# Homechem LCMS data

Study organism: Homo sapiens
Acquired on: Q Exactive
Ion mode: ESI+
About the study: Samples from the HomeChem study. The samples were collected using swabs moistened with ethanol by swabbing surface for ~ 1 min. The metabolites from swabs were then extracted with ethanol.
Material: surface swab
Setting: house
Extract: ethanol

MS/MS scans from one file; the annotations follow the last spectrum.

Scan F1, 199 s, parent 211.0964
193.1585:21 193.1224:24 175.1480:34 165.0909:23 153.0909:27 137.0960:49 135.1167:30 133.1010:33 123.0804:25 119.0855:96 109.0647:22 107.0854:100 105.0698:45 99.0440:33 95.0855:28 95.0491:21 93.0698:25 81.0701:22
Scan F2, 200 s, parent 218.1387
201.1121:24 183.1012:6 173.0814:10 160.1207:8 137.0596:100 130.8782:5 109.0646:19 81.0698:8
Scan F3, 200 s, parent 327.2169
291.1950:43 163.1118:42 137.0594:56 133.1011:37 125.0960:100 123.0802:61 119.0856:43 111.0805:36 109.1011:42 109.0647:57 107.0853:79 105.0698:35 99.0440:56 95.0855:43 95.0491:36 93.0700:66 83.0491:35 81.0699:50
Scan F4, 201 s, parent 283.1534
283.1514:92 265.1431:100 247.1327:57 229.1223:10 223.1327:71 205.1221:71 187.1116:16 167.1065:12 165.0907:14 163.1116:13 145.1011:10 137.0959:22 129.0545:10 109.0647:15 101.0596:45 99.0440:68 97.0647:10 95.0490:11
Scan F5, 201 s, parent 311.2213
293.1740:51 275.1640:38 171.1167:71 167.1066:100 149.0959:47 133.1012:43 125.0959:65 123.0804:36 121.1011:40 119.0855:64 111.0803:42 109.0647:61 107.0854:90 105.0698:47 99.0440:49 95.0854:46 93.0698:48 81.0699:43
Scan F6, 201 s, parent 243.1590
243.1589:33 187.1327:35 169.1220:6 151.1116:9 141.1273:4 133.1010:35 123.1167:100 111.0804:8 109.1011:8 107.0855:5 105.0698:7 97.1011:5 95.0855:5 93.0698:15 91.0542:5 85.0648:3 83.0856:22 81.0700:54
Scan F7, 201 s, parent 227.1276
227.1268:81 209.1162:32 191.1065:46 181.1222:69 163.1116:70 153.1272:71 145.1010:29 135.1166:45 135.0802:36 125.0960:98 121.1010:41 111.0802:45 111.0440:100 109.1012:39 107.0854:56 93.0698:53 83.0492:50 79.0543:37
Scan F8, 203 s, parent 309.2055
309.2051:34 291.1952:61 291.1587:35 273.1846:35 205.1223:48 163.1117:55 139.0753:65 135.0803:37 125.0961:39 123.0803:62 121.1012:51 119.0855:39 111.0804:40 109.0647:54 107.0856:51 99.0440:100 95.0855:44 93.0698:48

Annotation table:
F1 (211.0964): The ion is C11H15O4+. (p = 1.00).
Peak formulas, by exact mass: 81.0701: C6H9+ | 93.0698: C7H9+ | 95.0491: C6H7O+ | 95.0855: C7H11+ | 99.0440: C5H7O2+ | 105.0698: C8H9+ | 107.0854: C8H11+ | 109.0647: C7H9O+ | 119.0855: C9H11+ (C2H4O4 lost) | 133.1010: C10H13+ (CH2O4 lost) | 137.0960: C9H13O+ (C2H2O3 lost) | 153.0909: C9H13O2+ (C2H2O2 lost) | 165.0909: C10H13O2+ (CH2O2 lost)
F2 (218.1387): The ion is C10H20NO4+. (p = 1.00).
Peak formulas, by exact mass: 81.0698: C6H9+ | 109.0646: C7H9O+ | 137.0596: C8H9O2+ (C2H11NO2 lost) | 173.0814: C8H13O4+ (C2H7N lost) | 183.1012: C10H15O3+ (H2O + NH3 lost) | 201.1121: C10H17O4+ (NH3 lost)
F3 (327.2169): C18H31O5+; most likely C18H30O5 as [M+H]+. No structure assigned. (p = 0.94).
Peak formulas, by exact mass: 81.0699: C6H9+ | 83.0491: C5H7O+ | 93.0700: C7H9+ | 95.0491: C6H7O+ | 95.0855: C7H11+ | 99.0440: C5H7O2+ | 105.0698: C8H9+ | 107.0853: C8H11+ | 109.0647: C7H9O+ | 109.1011: C8H13+ | 111.0805: C7H11O+ | 119.0856: C9H11+ | 133.1011: C10H13+ | 137.0594: C8H9O2+ | 163.1118: C11H15O+ | 291.1950: C18H27O3+ (2 H2O lost)
F4 (283.1534): Unassigned.
F5 (311.2213): The ion is C18H31O4+. (p = 1.00).
Peak formulas, by exact mass: 81.0699: C6H9+ | 93.0698: C7H9+ | 95.0854: C7H11+ | 99.0440: C5H7O2+ | 105.0698: C8H9+ | 107.0854: C8H11+ | 109.0647: C7H9O+ | 111.0803: C7H11O+ | 119.0855: C9H11+ | 121.1011: C9H13+ | 133.1012: C10H13+ | 149.0959: C10H13O+ | 167.1066: C10H15O2+ | 171.1167: C13H15+
F6 (243.1590): C13H23O4+; most likely C13H22O4 as [M+H]+. No structure assigned. (p = 0.96).
Peak formulas, by exact mass: 81.0700: C6H9+ | 83.0856: C6H11+ | 91.0542: C7H7+ | 93.0698: C7H9+ | 95.0855: C7H11+ | 97.1011: C7H13+ | 105.0698: C8H9+ | 107.0855: C8H11+ | 109.1011: C8H13+ | 111.0804: C7H11O+ | 123.1167: C9H15+ | 133.1010: C10H13+ | 151.1116: C10H15O+ (C3H8O3 lost) | 169.1220: C10H17O2+ (C3H6O2 lost) | 187.1327: C10H19O3+ (C3H4O lost) | 243.1589: C13H23O4+ precursor
F7 (227.1276): The ion is C12H19O4+.
Peak formulas, by exact mass: 79.0543: C6H7+ | 83.0492: C5H7O+ | 93.0698: C7H9+ | 107.0854: C8H11+ | 109.1012: C8H13+ | 111.0440: C6H7O2+ | 111.0802: C7H11O+ | 121.1010: C9H13+ | 135.1166: C10H15+ (C2H4O4 lost) | 145.1010: C11H13+ (CH6O4 lost) | 153.1272: C10H17O+ (C2H2O3 lost) | 163.1116: C11H15O+ (CH2O2 + H2O lost) | 181.1222: C11H17O2+ (CH2O2 lost) | 191.1065: C12H15O2+ (2 H2O lost) | 209.1162: C12H17O3+ (H2O lost) | 227.1268: C12H19O4+ precursor
F8 (309.2055): The ion is C18H29O4+. (p = 1.00).
Peak formulas, by exact mass: 93.0698: C7H9+ | 95.0855: C7H11+ | 99.0440: C5H7O2+ | 107.0856: C8H11+ | 109.0647: C7H9O+ | 111.0804: C7H11O+ | 119.0855: C9H11+ | 121.1012: C9H13+ | 139.0753: C8H11O2+ | 163.1117: C11H15O+ | 205.1223: C13H17O2+ | 273.1846: C18H25O2+ (2 H2O lost) | 291.1952: C18H27O3+ (H2O lost) | 309.2051: C18H29O4+ precursor
